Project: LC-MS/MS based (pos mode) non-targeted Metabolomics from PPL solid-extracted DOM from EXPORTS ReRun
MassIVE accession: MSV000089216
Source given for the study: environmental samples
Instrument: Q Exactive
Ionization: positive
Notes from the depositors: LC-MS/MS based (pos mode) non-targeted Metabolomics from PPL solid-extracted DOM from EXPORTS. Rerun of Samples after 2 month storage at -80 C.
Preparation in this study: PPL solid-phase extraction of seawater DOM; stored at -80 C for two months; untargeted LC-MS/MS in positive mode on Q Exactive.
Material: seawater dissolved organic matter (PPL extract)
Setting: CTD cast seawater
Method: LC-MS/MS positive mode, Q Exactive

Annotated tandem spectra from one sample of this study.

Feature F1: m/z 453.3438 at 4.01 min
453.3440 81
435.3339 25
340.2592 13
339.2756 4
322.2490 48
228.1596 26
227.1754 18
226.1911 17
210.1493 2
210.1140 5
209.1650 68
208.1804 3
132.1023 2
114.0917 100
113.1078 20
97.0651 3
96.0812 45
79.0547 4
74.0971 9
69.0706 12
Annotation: Ion formula C24H45N4O4+; adduct and structure open. Class: Lactams.
Peaks: 453.3440 C24H45N4O4+ (precursor) | 435.3339 C24H43N4O3+ | 322.2490 C18H32N3O2+ | 228.1596 C12H22NO3+ | 227.1754 C12H23N2O2+ | 226.1911 C12H24N3O+ | 210.1140 C11H16NO3+ | 209.1650 C12H21N2O+ | 114.0917 C6H12NO+ | 113.1078 C6H13N2+ | 96.0812 C6H10N+ | 74.0971 C4H12N+ | 69.0706 C5H9+

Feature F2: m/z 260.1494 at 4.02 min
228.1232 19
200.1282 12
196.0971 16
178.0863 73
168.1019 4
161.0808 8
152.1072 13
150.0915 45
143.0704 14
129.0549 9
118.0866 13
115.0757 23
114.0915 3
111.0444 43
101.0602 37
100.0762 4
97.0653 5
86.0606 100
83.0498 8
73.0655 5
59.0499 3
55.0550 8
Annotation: Ion C12H22NO5+, likely [M+H]+ of C12H21NO5; structure open.
Peaks: 228.1232 C11H18NO4+ | 200.1282 C10H18NO3+ | 196.0971 C10H14NO3+ | 178.0863 C10H12NO2+ | 161.0808 C7H13O4+ | 152.1072 C9H14NO+ | 150.0915 C9H12NO+ | 143.0704 C7H11O3+ | 129.0549 C6H9O3+ | 118.0866 C5H12NO2+ | 115.0757 C6H11O2+ | 111.0444 C6H7O2+ | 101.0602 C5H9O2+ | 100.0762 C5H10NO+ | 97.0653 C6H9O+ | 86.0606 C4H8NO+ | 83.0498 C5H7O+ | 73.0655 C4H9O+ | 55.0550 C4H7+

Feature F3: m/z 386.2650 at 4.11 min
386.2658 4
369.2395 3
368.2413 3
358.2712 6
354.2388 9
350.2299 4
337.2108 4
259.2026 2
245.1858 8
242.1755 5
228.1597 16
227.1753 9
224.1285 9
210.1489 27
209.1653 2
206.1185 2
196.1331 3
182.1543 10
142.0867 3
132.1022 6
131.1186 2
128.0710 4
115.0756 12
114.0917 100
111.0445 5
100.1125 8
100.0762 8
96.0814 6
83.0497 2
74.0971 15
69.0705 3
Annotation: Ion C19H36N3O5+, likely [M+H]+ of C19H35N3O5; structure open.
Peaks: 386.2658 C19H36N3O5+ (precursor) | 358.2712 C18H36N3O4+ | 354.2388 C18H32N3O4+ | 245.1858 C12H25N2O3+ | 242.1755 C13H24NO3+ | 228.1597 C12H22NO3+ | 227.1753 C12H23N2O2+ | 224.1285 C12H18NO3+ | 210.1489 C12H20NO2+ | 182.1543 C11H20NO+ | 132.1022 C6H14NO2+ | 128.0710 C6H10NO2+ | 115.0756 C6H11O2+ | 114.0917 C6H12NO+ | 111.0445 C6H7O2+ | 100.1125 C6H14N+ | 100.0762 C5H10NO+ | 96.0814 C6H10N+ | 74.0971 C4H12N+

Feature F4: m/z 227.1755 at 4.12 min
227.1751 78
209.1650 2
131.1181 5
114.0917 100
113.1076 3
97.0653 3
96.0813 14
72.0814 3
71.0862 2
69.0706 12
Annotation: Ion formula C12H23N2O2+; adduct and structure open.
Peaks: 227.1751 C12H23N2O2+ (precursor) | 131.1181 C6H15N2O+ | 114.0917 C6H12NO+ | 96.0813 C6H10N+ | 69.0706 C5H9+

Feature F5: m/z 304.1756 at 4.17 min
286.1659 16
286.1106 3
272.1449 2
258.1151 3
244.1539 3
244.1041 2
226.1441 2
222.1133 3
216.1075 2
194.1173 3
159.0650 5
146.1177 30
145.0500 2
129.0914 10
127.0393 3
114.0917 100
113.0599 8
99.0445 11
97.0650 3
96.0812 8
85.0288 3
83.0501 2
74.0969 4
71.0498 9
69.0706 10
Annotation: Ion C14H26NO6+, likely [M+H]+ of C14H25NO6; structure open. Class: Fatty Acyls.
Peaks: 286.1659 C14H24NO5+ | 159.0650 C7H11O4+ | 146.1177 C7H16NO2+ | 129.0914 C7H13O2+ | 114.0917 C6H12NO+ | 113.0599 C6H9O2+ | 99.0445 C5H7O2+ | 96.0812 C6H10N+ | 71.0498 C4H7O+ | 69.0706 C5H9+

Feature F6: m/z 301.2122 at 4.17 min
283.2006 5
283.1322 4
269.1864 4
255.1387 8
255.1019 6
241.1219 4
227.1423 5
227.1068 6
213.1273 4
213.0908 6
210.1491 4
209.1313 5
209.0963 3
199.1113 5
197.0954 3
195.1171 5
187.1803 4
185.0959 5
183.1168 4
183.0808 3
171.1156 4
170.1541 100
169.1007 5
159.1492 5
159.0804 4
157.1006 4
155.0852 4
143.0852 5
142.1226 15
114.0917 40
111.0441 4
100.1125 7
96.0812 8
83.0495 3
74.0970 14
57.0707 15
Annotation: Ion C15H29N2O4+, likely [M+H]+ of C15H28N2O4; structure open. Class: Fatty Acyls.
Peaks: 187.1803 C10H23N2O+ | 170.1541 C10H20NO+ | 169.1007 C13H13+ | 159.1492 C8H19N2O+ | 155.0852 C12H11+ | 143.0852 C11H11+ | 142.1226 C8H16NO+ | 114.0917 C6H12NO+ | 100.1125 C6H14N+ | 96.0812 C6H10N+ | 74.0970 C4H12N+ | 57.0707 C4H9+

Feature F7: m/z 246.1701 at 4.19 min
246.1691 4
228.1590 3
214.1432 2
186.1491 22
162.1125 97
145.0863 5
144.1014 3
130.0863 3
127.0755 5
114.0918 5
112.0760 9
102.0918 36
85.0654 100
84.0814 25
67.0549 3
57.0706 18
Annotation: Ion formula C12H24NO4+; adduct and structure open.
Peaks: 246.1691 C12H24NO4+ (precursor) | 186.1491 C10H20NO2+ | 162.1125 C7H16NO3+ | 145.0863 C7H13O3+ | 127.0755 C7H11O2+ | 114.0918 C6H12NO+ | 112.0760 C6H10NO+ | 102.0918 C5H12NO+ | 85.0654 C5H9O+ | 84.0814 C5H10N+ | 57.0706 C4H9+

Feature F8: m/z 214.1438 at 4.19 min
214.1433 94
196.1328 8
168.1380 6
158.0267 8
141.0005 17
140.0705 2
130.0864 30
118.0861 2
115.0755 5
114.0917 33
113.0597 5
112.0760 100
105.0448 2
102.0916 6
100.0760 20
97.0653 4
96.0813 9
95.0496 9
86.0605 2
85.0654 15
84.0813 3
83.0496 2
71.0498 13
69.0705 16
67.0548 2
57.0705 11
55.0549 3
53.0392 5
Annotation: Ion formula C11H20NO3+; adduct and structure open.
Peaks: 214.1433 C11H20NO3+ (precursor) | 196.1328 C11H18NO2+ | 168.1380 C10H18NO+ | 130.0864 C6H12NO2+ | 115.0755 C6H11O2+ | 114.0917 C6H12NO+ | 113.0597 C6H9O2+ | 112.0760 C6H10NO+ | 102.0916 C5H12NO+ | 100.0760 C5H10NO+ | 97.0653 C6H9O+ | 96.0813 C6H10N+ | 95.0496 C6H7O+ | 85.0654 C5H9O+ | 71.0498 C4H7O+ | 69.0705 C5H9+ | 57.0705 C4H9+ | 53.0392 C4H5+
